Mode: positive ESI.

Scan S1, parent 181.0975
181.0974(1.000) [precursor]|135.0920(0.194) [C8H11N2+ loss of CH2O2]|
163.0868(0.101) [C9H11N2O+ loss of H2O]|125.0713(0.088) [C6H9N2O+ loss of C3H4O]|
153.1020(0.039) [C8H13N2O+ loss of CO]|70.0661(0.028) [C4H8N+ loss of C5H5NO2]|
111.9689(0.027)|84.0451(0.020) [C4H6NO+ loss of C5H7NO]|
153.1385(0.014)|129.9792(0.006)|
139.9633(0.005)|109.0764(0.005)
What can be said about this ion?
Composition C9H13N2O2+; not identified further. May be an in-source fragment. (p = 0.98). Observed at 76 s.

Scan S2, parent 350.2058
350.2060(1.000) [precursor]|173.1288(0.738) [C8H17N2O2+ loss of C8H12NNaO2]|
201.1236(0.370) [C9H17N2O3+ loss of C7H12NNaO]|237.1212(0.234) [C10H18N2NaO3+ loss of C6H11NO]|
72.0817(0.215) [C4H10N+]|251.1369(0.156) [C11H20N2NaO3+ loss of C5H9NO]|
101.0715(0.123) [C4H9N2O+]|74.0609(0.091) [C3H8NO+]|
150.0586(0.088)|138.0528(0.078) [C5H9NNaO2+]|
128.1073(0.075) [C7H14NO+]|140.0682(0.064) [C5H11NNaO2+]|
129.1024(0.049) [C6H13N2O+]|154.0845(0.048) [C6H13NNaO2+ loss of C10H16N2O2]
What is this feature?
Likely formula C16H29N3O4 ([M+Na]+, ion C16H29N3NaO4+). (p = 0.97). Observed at 77 s.
Ranked candidates for C16H29N3O4 [M+Na]+: Diprotin B, CC(C)CC(NC(=O)C1CCCN1C(=O)C(N)C(C)C)C(=O)O: 11%; not listed: 89%

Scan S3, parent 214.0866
168.0810(1.000) [C12H10N+ loss of CH2O2]|154.0654(0.411) [C11H8N+ loss of C2H4O2]|
214.0865(0.267) [precursor]|196.0760(0.102) [C13H10NO+ loss of H2O]|
169.0888(0.095)|172.0758(0.076) [C11H10NO+ loss of C2H2O]|
170.0966(0.054) [C12H12N+ loss of CO2]|144.0811(0.027)|
167.0736(0.021)|130.0652(0.021)
Annotation?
Composition C13H12NO2+; not identified further. (p = 1.00). Observed at 75 s.

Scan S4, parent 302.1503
158.0967(1.000) [C11H12N+ loss of C5H8N2O3]|99.0560(0.172) [C4H7N2O+]|
302.1496(0.163) [precursor]|168.0811(0.119) [C12H10N+ loss of C4H10N2O3]|
170.0967(0.111) [C12H12N+ loss of C4H8N2O3]|285.1237(0.105) [C16H17N2O3+ loss of NH3]|
185.1075(0.096) [C12H13N2+ loss of C4H7NO3]|257.1494(0.073)|
144.0810(0.071) [C10H10N+ loss of C6H10N2O3]|196.0761(0.063) [C13H10NO+ loss of C3H10N2O2]|
145.0609(0.061) [C5H9N2O3+ loss of C11H11N]|184.0762(0.054) [C12H10NO+ loss of C4H10N2O2]|
86.0973(0.048) [C5H12N+]|130.0655(0.036)
Which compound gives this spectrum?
Likely formula C16H19N3O3 ([M+H]+, ion C16H20N3O3+). Likely class: Harmala alkaloids. (p = 1.00). Observed at 74 s.
Ranked candidates for C16H19N3O3 [M+H]+: CC(NC(=O)C1Cc2c([nH]c3ccccc23)C(C)N1)C(=O)O (in silico): 18%; not listed: 82%

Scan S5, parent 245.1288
86.0972(1.000) [C5H12N+ loss of C9H5NO2]|245.1288(0.646) [precursor]|
181.0974(0.261) [C9H13N2O2+ loss of C5H4]|228.1021(0.169) [C14H14NO2+ loss of NH3]|
174.0552(0.165) [C10H8NO2+ loss of C4H9N]|144.0810(0.121) [C10H10N+ loss of C4H7NO2]|
202.0864(0.113) [C12H12NO2+ loss of C2H5N]|227.1180(0.074) [C14H15N2O+ loss of H2O]|
69.0709(0.056) [C5H9+ loss of C9H8N2O2]|198.0917(0.038)|
216.1021(0.032)|125.0711(0.024)|
158.0601(0.021)
Best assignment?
Composition C14H17N2O2+; not identified further. (p = 1.00). Observed at 76 s.

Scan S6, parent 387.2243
116.0711(1.000) [C5H10NO2+]|143.1181(0.689) [C7H15N2O+]|
369.2141(0.494) [C17H29N4O5+ loss of H2O]|272.1609(0.478) [C12H22N3O4+ loss of C5H9NO2]|
86.0972(0.470) [C5H12N+]|74.0609(0.457) [C3H8NO+]|
217.1186(0.339) [C9H17N2O4+ loss of C8H14N2O2]|171.1131(0.332) [C8H15N2O2+]|
70.0660(0.307) [C4H8N+]|199.1079(0.203) [C9H15N2O3+ loss of C8H16N2O3]|
227.1029(0.070) [C10H15N2O4+ loss of C7H16N2O2]|114.0551(0.069) [C5H8NO2+]|
227.1390(0.062) [C11H19N2O3+ loss of C6H12N2O3]|152.1071(0.053) [C9H14NO+]
Which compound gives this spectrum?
Likely formula C17H30N4O6 ([M+H]+, ion C17H31N4O6+). (p = 1.00). Observed at 70 s.

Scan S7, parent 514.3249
72.0817(1.000) [C4H10N+]|514.3243(0.952) [precursor]|
70.0660(0.710) [C4H8N+]|298.1766(0.480) [C14H24N3O4+]|
199.1079(0.442) [C9H15N2O3+]|171.1130(0.396) [C8H15N2O2+]|
169.1339(0.300) [C9H17N2O+]|397.2455(0.292) [C19H33N4O5+ loss of C5H11NO2]|
197.1288(0.229) [C10H17N2O2+]|171.1496(0.133) [C9H19N2O+]|
351.2091(0.118) [C22H27N2O2+ loss of C2H17N3O5]|199.1441(0.117) [C10H19N2O2+]|
280.1656(0.082) [C14H22N3O3+]|138.0527(0.081)
Which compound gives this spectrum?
Likely formula C24H43N5O7 ([M+H]+, ion C24H44N5O7+). Likely class: Polypeptides. (p = 0.98). Observed at 87 s.
Ranked candidates for C24H43N5O7 [M+H]+: CC(C)C(NC(=O)C(NC(=O)C(NC(=O)C1CCCN1C(=O)C(N)C(C)O)C(C)C)C(C)C)C(=O)O (in silico): 22%; not listed: 78%

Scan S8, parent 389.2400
173.1288(1.000) [C8H17N2O2+]|201.1237(0.487) [C9H17N2O3+ loss of C8H16N2O3]|
72.0817(0.217) [C4H10N+]|101.0716(0.195) [C4H9N2O+]|
389.2401(0.155) [precursor]|189.1236(0.138) [C8H17N2O3+]|
128.1074(0.120) [C7H14NO+]|74.0610(0.109) [C3H8NO+]|
132.1022(0.070) [C6H14NO2+]|143.1180(0.070) [C7H15N2O+]|
86.0972(0.067) [C5H12N+]|129.1024(0.062) [C6H13N2O+]|
84.0450(0.038)|258.1458(0.037)
Identity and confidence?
Likely formula C17H32N4O6 ([M+H]+, ion C17H33N4O6+). (p = 0.94). Observed at 82 s.

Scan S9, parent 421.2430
421.2427(1.000) [precursor]|308.1585(0.468) [C13H23N3NaO4+ loss of C6H11NO]|
211.1055(0.191) [C8H16N2NaO3+]|138.0528(0.117) [C5H9NNaO2+]|
251.1369(0.022) [C11H20N2NaO3+ loss of C8H14N2O2]|307.1755(0.011)
What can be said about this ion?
Likely formula C19H34N4O5 ([M+Na]+, ion C19H34N4NaO5+). Likely class: Polypeptides. (p = 0.99). Observed at 85 s.
Ranked candidates for C19H34N4O5 [M+Na]+: CCC(C)C(NC(=O)C1CCCN1C(=O)C(NC(=O)C(C)N)C(C)C)C(=O)O: 6%; CCC(C)C(N)C(=O)NCC(=O)N1CCCC1C(=O)NC(CC(C)C)C(=O)O (in silico): 3%; CCC(C)C(N)C(=O)NCC(=O)N1CCCC1C(=O)NC(C(=O)O)C(C)CC (in silico): 3%; not listed: 88%

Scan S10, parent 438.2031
365.1864(1.000) [C22H25N2O3+ loss of C2H3NO2]|438.2026(0.548) [precursor]|
208.0971(0.443) [C11H14NO3+]|162.0916(0.307) [C10H12NO+]|
158.0966(0.250) [C11H12N+]|320.1646(0.225) [C21H22NO2+ loss of C3H6N2O3]|
191.0706(0.207) [C11H11O3+]|231.1132(0.118) [C13H15N2O2+]|
145.0648(0.110) [C10H9O+]|149.0599(0.094) [C9H9O2+]|
304.1697(0.068) [C21H22NO+ loss of C3H6N2O4]|184.1123(0.064) [C13H14N+]|
173.0596(0.042) [C11H9O2+]|188.0706(0.038)
Identity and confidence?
Likely formula C24H27N3O5 ([M+H]+, ion C24H28N3O5+). (p = 0.98). Observed at 73 s.

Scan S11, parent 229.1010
70.0661(1.000) [C4H8N+ loss of C6H9NO2S]|181.0974(0.310) [C9H13N2O2+ loss of CH4S]|
125.0713(0.078) [C6H9N2O+ loss of C4H8OS]|229.1012(0.071) [precursor]|
153.1026(0.038)|183.1498(0.027)
Identity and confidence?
Likely formula C10H16N2O2S ([M+H]+, ion C10H17N2O2S+). Likely class: Carboxylic acids and derivatives. (p = 0.98). Observed at 72 s.
Ranked candidates for C10H16N2O2S [M+H]+: cyclo(methionylpropyl), CSCCC1NC(=O)C2CCCN2C1=O: 49%; not listed: 51%

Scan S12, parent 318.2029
159.1131(1.000) [C7H15N2O2+ loss of C7H13NO3]|72.0817(0.405) [C4H10N+]|
187.1080(0.404) [C8H15N2O3+ loss of C6H13NO2]|173.1284(0.188) [C8H17N2O2+ loss of C6H11NO3]|
86.0972(0.165) [C5H12N+]|114.0918(0.135) [C6H12NO+]|
87.0560(0.135) [C3H7N2O+]|60.0454(0.115) [C2H6NO+]|
201.1238(0.081) [C9H17N2O3+ loss of C5H11NO2]|132.1021(0.051) [C6H14NO2+ loss of C8H14N2O3]|
318.2044(0.049) [precursor]|231.1708(0.024)
Identity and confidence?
Likely formula C14H27N3O5 ([M+H]+, ion C14H28N3O5+). Likely class: Carboxylic acids and derivatives. (p = 0.99). Observed at 75 s.
Ranked candidates for C14H27N3O5 [M+H]+: Ser-Val-Leu, CC(C)CC(NC(=O)C(NC(=O)C(N)CO)C(C)C)C(=O)O: 15%; Ser-Val-Ile, CCC(C)C(NC(=O)C(NC(=O)C(N)CO)C(C)C)C(=O)O: 12%; not listed: 73%

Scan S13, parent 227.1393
181.1338(1.000) [C10H17N2O+ loss of CH2O2]|227.1393(0.707) [precursor]|
153.1389(0.645) [C9H17N2+ loss of C2H2O3]|86.0972(0.355) [C5H12N+ loss of C6H7NO3]|
113.0715(0.294) [C5H9N2O+ loss of C6H10O2]|69.0708(0.143) [C5H9+ loss of C6H10N2O3]|
114.0556(0.131) [C5H8NO2+ loss of C6H11NO]|124.1125(0.112) [C8H14N+ loss of C3H5NO3]|
125.0712(0.081) [C6H9N2O+ loss of C5H10O2]|209.1290(0.068) [C11H17N2O2+ loss of H2O]|
61.0115(0.068)|163.1237(0.067) [C10H15N2+ loss of CH2O2 + H2O]|
179.0817(0.055) [C9H11N2O2+ loss of C2H8O]|68.0503(0.054) [C4H6N+ loss of C7H13NO3]
Annotation?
Likely formula C11H18N2O3 ([M+H]+, ion C11H19N2O3+). Likely class: Carboxylic acids and derivatives. (p = 0.93). Observed at 71 s.

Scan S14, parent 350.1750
173.1288(1.000) [C8H17N2O2+ loss of C6H11NO3S]|251.1369(0.735)|
201.1237(0.471) [C9H17N2O3+ loss of C5H11NO2S]|237.1211(0.435)|
72.0817(0.266) [C4H10N+]|138.0528(0.226)|
140.0683(0.178)|101.0715(0.174) [C4H9N2O+]|
164.0681(0.139)|154.0841(0.138)|
74.0609(0.112) [C3H8NO+]|150.0587(0.087) [C5H12NO2S+]|
128.1072(0.073) [C7H14NO+]|70.0662(0.034)
Best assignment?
Likely formula C14H27N3O5S ([M+H]+, ion C14H28N3O5S+). Likely class: Carboxylic acids and derivatives. (p = 0.99). Observed at 77 s.
Ranked candidates for C14H27N3O5S [M+H]+: Thr-Val-Met, CSCCC(NC(=O)C(NC(=O)C(N)C(C)O)C(C)C)C(=O)O: 48%; not listed: 52%

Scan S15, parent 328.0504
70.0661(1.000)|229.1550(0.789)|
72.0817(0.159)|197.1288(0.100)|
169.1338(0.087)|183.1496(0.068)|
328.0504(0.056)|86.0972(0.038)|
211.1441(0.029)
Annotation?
Unknown. Observed at 78 s.

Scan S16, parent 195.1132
195.1131(1.000) [precursor]|149.1076(0.928) [C9H13N2+ loss of CH2O2]|
177.1026(0.464) [C10H13N2O+ loss of H2O]|123.0921(0.254) [C7H11N2+ loss of C3H4O2]|
70.0661(0.049) [C4H8N+ loss of C6H7NO2]|163.0394(0.041)|
136.0998(0.019)
What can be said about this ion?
Composition C10H15N2O2+; not identified further. (p = 0.99). Observed at 85 s.
Ranked candidates for C10H14N2O2 [M+H]+: 3-ethyl-4-(1H-imidazol-5-ylmethyl)oxolan-2-one, CCC1C(=O)OCC1Cc1cnc[nH]1: 11%; Laccarin, CC(O)=C1C(O)=NC2C1=NCCC2C: 7%; 3-(4,5,6,7-tetrahydro-1H-benzimidazol-2-yl)propanoic acid, O=C(O)CCc1nc2c([nH]1)CCCC2: 4%; not listed: 78%

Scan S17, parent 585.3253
70.0661(1.000) [C4H8N+]|585.3250(0.916) [precursor]|
226.1188(0.345) [C10H16N3O3+]|115.0870(0.196) [C5H11N2O+]|
101.0716(0.193) [C4H9N2O+]|84.0451(0.150) [C4H6NO+]|
118.0867(0.130) [C5H12NO2+]|472.2406(0.125) [C20H34N5O8+ loss of C6H11NO]|
183.1493(0.107) [C10H19N2O+]|198.1241(0.102) [C9H16N3O2+]|
355.1613(0.098) [C15H23N4O6+]|357.1763(0.092)|
86.0972(0.087) [C5H12N+]|72.0816(0.087) [C4H10N+]
Best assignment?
Likely formula C26H44N6O9 ([M+H]+, ion C26H45N6O9+). (p = 0.99). Observed at 77 s.

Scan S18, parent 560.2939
217.1186(1.000) [C9H17N2O4+]|70.0660(0.635) [C4H8N+]|
231.0979(0.277) [C9H15N2O5+]|203.1027(0.198) [C8H15N2O4+]|
86.0972(0.172) [C5H12N+]|560.2938(0.087) [precursor]|
344.1817(0.073) [C15H26N3O6+]|140.0708(0.055) [C7H10NO2+]|
74.0609(0.053) [C3H8NO+]|330.2027(0.052) [C15H28N3O5+]|
168.0659(0.042) [C8H10NO3+]|185.0924(0.031)|
199.1080(0.028)
Which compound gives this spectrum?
Likely formula C24H41N5O10 ([M+H]+, ion C24H42N5O10+). Likely class: Polypeptides. (p = 1.00). Observed at 72 s.
Ranked candidates for C24H41N5O10 [M+H]+: CCC(C)C(NC(=O)C(CCC(=O)O)NC(=O)C(N)C(C)O)C(=O)N1CCCC1C(=O)NC(C(=O)O)C(C)O (in silico): 20%; not listed: 80%

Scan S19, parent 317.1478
158.1179(1.000) [C8H16NO2+ loss of C7H6NNaO2]|317.1476(0.652) [precursor]|
112.1126(0.464) [C7H14N+]|204.0637(0.146) [C9H11NNaO3+ loss of C6H11NO]|
271.2018(0.142)|58.0661(0.047) [C3H8N+]|
86.0972(0.034)|156.1023(0.031)|
157.1057(0.029)
Best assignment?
Likely formula C15H22N2O4 ([M+Na]+, ion C15H22N2NaO4+). Likely class: Carboxylic acids and derivatives. (p = 0.97). Observed at 84 s.

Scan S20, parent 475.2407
72.0817(1.000) [C4H10N+]|475.2402(0.991) [precursor]|
245.0772(0.404) [C9H13N2O6+]|217.0823(0.321) [C8H13N2O5+]|
102.0556(0.319) [C4H8NO2+]|344.1458(0.243) [C14H22N3O7+ loss of C6H13NO2]|
86.0972(0.207) [C5H12N+]|215.1029(0.199) [C9H15N2O4+]|
84.0451(0.162) [C4H6NO+]|243.1341(0.128) [C11H19N2O4+]|
132.1020(0.127) [C6H14NO2+]|316.1502(0.109) [C13H22N3O6+ loss of C7H13NO3]|
376.1719(0.105) [C15H26N3O8+ loss of C5H9NO]|130.0500(0.103) [C5H8NO3+]
Which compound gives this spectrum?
Likely formula C20H34N4O9 ([M+H]+, ion C20H35N4O9+). Likely class: Polypeptides. (p = 0.99). Observed at 69 s.
Ranked candidates for C20H34N4O9 [M+H]+: CC(C)CC(NC(=O)C(CCC(=O)O)NC(=O)C(CC(=O)O)NC(=O)C(N)C(C)C)C(=O)O (in silico): 5%; CCC(C)C(NC(=O)C(CCC(=O)O)NC(=O)C(CC(=O)O)NC(=O)C(N)C(C)C)C(=O)O (in silico): 5%; not listed: 90%

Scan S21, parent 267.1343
74.0609(1.000) [C3H8NO+ loss of C10H11NO3]|166.0865(0.458) [C9H12NO2+ loss of C4H7NO2]|
120.0812(0.432) [C8H10N+ phenylalanine immonium]|267.1342(0.177) [precursor]|
221.1288(0.101) [C12H17N2O2+ loss of CH2O2]|56.0505(0.101) [C3H6N+]|
249.1231(0.042) [C13H17N2O3+ loss of H2O]|58.0661(0.037) [C3H8N+]|
84.0450(0.032) [C4H6NO+ loss of C9H13NO3]|203.1190(0.026) [C12H15N2O+ loss of CH2O2 + H2O]|
101.0717(0.023) [C4H9N2O+ loss of C9H10O3]
Best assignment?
Neutral formula C13H18N2O4 ([M+H]+); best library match H-Thr-Phe-OH, SMILES CC(O)C(N)C(=O)NC(Cc1ccccc1)C(=O)O. Compound class: Organic acids and derivatives / Carboxylic acids and derivatives. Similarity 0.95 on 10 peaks. Observed at 72 s.

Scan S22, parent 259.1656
84.0816(1.000) [C5H10N+ loss of C7H13NO4]|259.1655(0.857) [precursor]|
57.0709(0.509) [C4H9+]|129.1026(0.430) [C6H13N2O+ loss of C6H10O3]|
130.0866(0.224) [C6H12NO2+ loss of C6H11NO2]|147.1130(0.136) [C6H15N2O2+ loss of C6H8O2]|
85.0655(0.090) [C5H9O+ loss of C7H14N2O3]|100.1127(0.089) [C6H14N+ loss of C6H9NO4]|
101.1079(0.074) [C5H13N2+ loss of C7H10O4]|195.1492(0.044) [C11H19N2O+ loss of CH2O2 + H2O]|
168.1386(0.041) [C10H18NO+ loss of C2H5NO3]|241.1553(0.033)|
102.0920(0.023)|120.0812(0.021)
Which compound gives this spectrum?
Likely formula C12H22N2O4 ([M+H]+, ion C12H23N2O4+). Likely class: Carboxylic acids and derivatives. (p = 0.96). Observed at 76 s.

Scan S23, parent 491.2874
70.0660(1.000) [C4H8N+]|279.1342(0.898) [C14H19N2O4+]|
86.0972(0.148) [C5H12N+]|72.0817(0.088) [C4H10N+]|
185.1651(0.067) [C10H21N2O+]
Identity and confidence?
Likely formula C25H38N4O6 ([M+H]+, ion C25H39N4O6+). (p = 0.99). Observed at 88 s.
Ranked candidates for C25H38N4O6 [M+H]+: CCC(C)C(N)C(=O)NC(C(=O)N1CCCC1C(=O)NC(Cc1ccc(O)cc1)C(=O)O)C(C)C (in silico): 8%; CCC(C)C(NC(=O)C(N)C(C)C)C(=O)N1CCCC1C(=O)NC(Cc1ccc(O)cc1)C(=O)O (in silico): 3%; not listed: 89%

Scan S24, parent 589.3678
589.3675(1.000) [precursor]|173.1287(0.337) [C8H17N2O2+]|
476.2837(0.247) [C19H38N7O7+ loss of C6H11NO]|86.0972(0.160) [C5H12N+]|
70.0660(0.105) [C4H8N+]|201.1235(0.085) [C9H17N2O3+]|
74.0609(0.085) [C3H8NO+]|241.1293(0.065)|
175.1188(0.054) [C6H15N4O2+]|115.0870(0.052) [C5H11N2O+]|
271.1764(0.044) [C12H23N4O3+]|112.0872(0.043) [C5H10N3+]|
128.1075(0.033) [C7H14NO+]|259.1401(0.031) [C10H19N4O4+]
Annotation?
Likely formula C25H48N8O8 ([M+H]+, ion C25H49N8O8+). Likely class: Carboxylic acids and derivatives. (p = 0.97). Observed at 79 s.

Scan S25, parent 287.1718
287.1718(1.000) [precursor]|174.0877(0.442) [C6H12N3O3+ loss of C6H11NO]|
227.1394(0.274) [C11H19N2O3+ loss of CH4N2O]|70.0661(0.184) [C4H8N+]|
181.1338(0.179) [C10H17N2O+ loss of C2H6N2O3]|128.0822(0.121) [C5H10N3O+ loss of C7H13NO3]|
156.0770(0.109) [C6H10N3O2+ loss of C6H13NO2]|86.0609(0.081) [C4H8NO+]|
153.1389(0.079) [C9H17N2+ loss of C3H6N2O4]|228.1233(0.076) [C11H18NO4+ loss of CH5N3]|
182.1182(0.066) [C10H16NO2+ loss of C2H7N3O2]|112.0876(0.065) [C5H10N3+ loss of C7H13NO4]|
86.0972(0.044) [C5H12N+]|269.1608(0.037) [C12H21N4O3+ loss of H2O]
Identity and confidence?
Likely formula C12H22N4O4 ([M+H]+, ion C12H23N4O4+). Likely class: Carboxylic acids and derivatives. (p = 0.99). Observed at 82 s.

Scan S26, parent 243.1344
86.0972(1.000) [C5H12N+ loss of C6H7NO4]|197.1288(0.817) [C10H17N2O2+ loss of CH2O2]|
84.0452(0.764) [C4H6NO+ loss of C7H13NO3]|132.1022(0.445) [C6H14NO2+ loss of C5H5NO2]|
129.0662(0.217) [C5H9N2O2+ loss of C6H10O2]|243.1335(0.138) [precursor]|
69.0709(0.060) [C5H9+ loss of C6H10N2O4]|169.1339(0.036)|
131.0819(0.035)|98.0606(0.023)
What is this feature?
Composition C11H19N2O4+; not identified further. Likely class: Carboxylic acids and derivatives. May be an in-source fragment. (p = 1.00). Observed at 87 s.

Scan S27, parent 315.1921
156.1022(1.000) [C8H14NO2+ loss of C7H13NO3]|315.1921(0.320) [precursor]|
128.1074(0.126) [C7H14NO+ loss of C8H13NO4]|269.1863(0.109) [C14H25N2O3+ loss of CH2O2]|
110.0970(0.092) [C7H12N+]|242.1177(0.029)|
70.0660(0.021)
What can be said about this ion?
Likely formula C15H26N2O5 ([M+H]+, ion C15H27N2O5+). Likely class: Carboxylic acids and derivatives. (p = 0.98). Observed at 84 s.

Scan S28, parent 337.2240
337.2237(1.000) [precursor]|178.1342(0.884) [C10H16N3+ loss of C7H13NO3]|
151.1233(0.500) [C9H15N2+ loss of C8H14N2O3]|189.1025(0.497) [C11H13N2O+ loss of C6H16N2O2]|
161.1077(0.429) [C10H13N2+ loss of C7H16N2O3]|163.1232(0.415) [C10H15N2+ loss of C7H14N2O3]|
320.1973(0.365) [C17H26N3O3+ loss of NH3]|107.0609(0.119) [C6H7N2+]|
147.0557(0.114) [C8H7N2O+ loss of C9H22N2O2]|95.0611(0.101) [C5H7N2+]|
224.1397(0.067) [C11H18N3O2+ loss of C6H11NO]|207.1134(0.063) [C11H15N2O2+ loss of C6H14N2O]|
274.1923(0.062) [C16H24N3O+ loss of CH5NO2]|119.0607(0.057) [C7H7N2+]
Which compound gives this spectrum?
Likely formula C17H28N4O3 ([M+H]+, ion C17H29N4O3+). Likely class: Carboxylic acids and derivatives. (p = 0.99). Observed at 86 s.

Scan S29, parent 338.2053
338.2050(1.000) [precursor]|239.1370(0.362) [C10H20N2NaO3+ loss of C5H9NO]|
140.0684(0.102) [C5H11NNaO2+ loss of C10H18N2O2]|150.0526(0.037) [C6H9NNaO2+ loss of C9H20N2O2]|
315.0627(0.030)|294.1429(0.028) [C12H21N3NaO4+ loss of C3H8]|
70.0658(0.023) [C4H8N+]|271.0734(0.023)|
195.0741(0.014)|241.1156(0.014)|
221.1261(0.010)
What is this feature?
Likely formula C15H29N3O4 ([M+Na]+, ion C15H29N3NaO4+). (p = 0.94). Observed at 69 s.
Ranked candidates for C15H29N3O4 [M+Na]+: CC(C)C(N)C(=O)NC(C(=O)NC(C(=O)O)C(C)C)C(C)C: 35%; not listed: 65%

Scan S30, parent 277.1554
136.0760(1.000) [C8H10NO+ loss of C7H11NO2]|277.1551(0.536) [precursor]|
107.0497(0.326) [C7H7O+ loss of C8H14N2O2]|86.0972(0.270) [C5H12N+ loss of C10H9NO3]|
171.1131(0.148) [C8H15N2O2+ loss of C7H6O]|249.1600(0.136) [C14H21N2O2+ loss of CO]|
204.1386(0.107) [C13H18NO+ loss of C2H3NO2]|114.0918(0.066) [C6H12NO+ loss of C9H9NO2]|
232.1334(0.054) [C14H18NO2+ loss of CH3NO]|119.0494(0.050) [C8H7O+ loss of C7H14N2O2]|
121.0651(0.042) [C8H9O+ loss of C7H12N2O2]|72.0453(0.039) [C3H6NO+]|
91.0548(0.024) [C7H7+ loss of C8H14N2O3]|148.0758(0.020) [C9H10NO+ loss of C6H11NO2]
Which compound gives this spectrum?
Neutral formula C15H20N2O3 ([M+H]+); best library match Cyclo(Tyr-Leu), SMILES CC(C)CC1NC(=O)C(Cc2ccc(O)cc2)NC1=O. A positional isomer or stereoisomer could give the same spectrum. Class: Carboxylic acids and derivatives. Observed at 82 s.

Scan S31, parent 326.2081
70.0661(1.000) [C4H8N+]|326.2078(0.785) [precursor]|
229.1550(0.453) [C11H21N2O3+ loss of C5H7NO]|84.0816(0.219) [C5H10N+]|
195.1134(0.133) [C10H15N2O2+ loss of C6H13NO2]|183.1496(0.132) [C10H19N2O+ loss of C6H9NO3]|
211.1448(0.099) [C11H19N2O2+ loss of C5H9NO2]|167.1180(0.093) [C9H15N2O+ loss of C7H13NO3]|
150.0914(0.071) [C9H12NO+ loss of C7H16N2O3]|82.0659(0.064) [C5H8N+]|
116.0710(0.061) [C5H10NO2+]|281.1490(0.058)|
86.0971(0.050) [C5H12N+]|98.0606(0.041) [C5H8NO+]
What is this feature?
Likely formula C16H27N3O4 ([M+H]+, ion C16H28N3O4+). (p = 0.94). Observed at 88 s.
Ranked candidates for C16H27N3O4 [M+H]+: Pro-Ile-Pro, CCC(C)C(NC(=O)C1CCCN1)C(=O)N1CCCC1C(=O)O: 15%; Ile-Pro-Pro, CCC(C)C(N)C(=O)N1CCCC1C(=O)N1CCCC1C(=O)O: 8%; Pro-Leu-Pro, CC(C)CC(NC(=O)C1CCCN1)C(=O)N1CCCC1C(=O)O: 7%; not listed: 70%

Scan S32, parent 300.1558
211.1080(1.000) [C10H15N2O3+ loss of C3H7NO2]|169.0974(0.458) [C8H13N2O2+ loss of C5H9NO3]|
141.1024(0.310) [C7H13N2O+ loss of C6H9NO4]|113.0350(0.223) [C4H5N2O2+ loss of C9H17NO3]|
300.1572(0.158) [precursor]|116.0711(0.138) [C5H10NO2+ loss of C8H12N2O3]|
85.0404(0.103) [C3H5N2O+]|86.0973(0.097) [C5H12N+]|
113.1078(0.074) [C6H13N2+ loss of C7H9NO5]|90.0556(0.067) [C3H8NO2+]|
282.1450(0.067) [C13H20N3O4+ loss of H2O]|120.0448(0.054) [C7H6NO+ loss of C6H16N2O4]|
70.0661(0.049) [C4H8N+]|157.1341(0.047) [C8H17N2O+ loss of C5H5NO4]
What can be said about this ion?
Likely formula C13H21N3O5 ([M+H]+, ion C13H22N3O5+). Likely class: Carboxylic acids and derivatives. (p = 0.86). Observed at 74 s.

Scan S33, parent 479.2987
110.0718(1.000) [C5H8N3+]|251.1505(0.986) [C12H19N4O2+]|
223.1556(0.792)|479.2985(0.528) [precursor]|
178.1341(0.414) [C10H16N3+]|70.0660(0.321) [C4H8N+]|
229.1549(0.285) [C11H21N2O3+]|138.0663(0.143) [C6H8N3O+]|
86.0972(0.065) [C5H12N+]|206.1291(0.060) [C11H16N3O+]|
95.0609(0.044) [C5H7N2+]|166.0616(0.034)|
234.1244(0.030)|342.2396(0.020)
What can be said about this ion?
Composition C23H39N6O5+; not identified further. Likely class: Polypeptides. (p = 1.00). Observed at 84 s.

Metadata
Organism: Pseudomonas aeruginosa
MS platform: Q Exactive Focus
Preparation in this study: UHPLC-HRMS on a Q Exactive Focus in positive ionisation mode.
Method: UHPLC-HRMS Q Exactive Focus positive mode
Strain: PA14
Genotype: M1 mutant
Title: PA M1 PA14 dataset workshop material
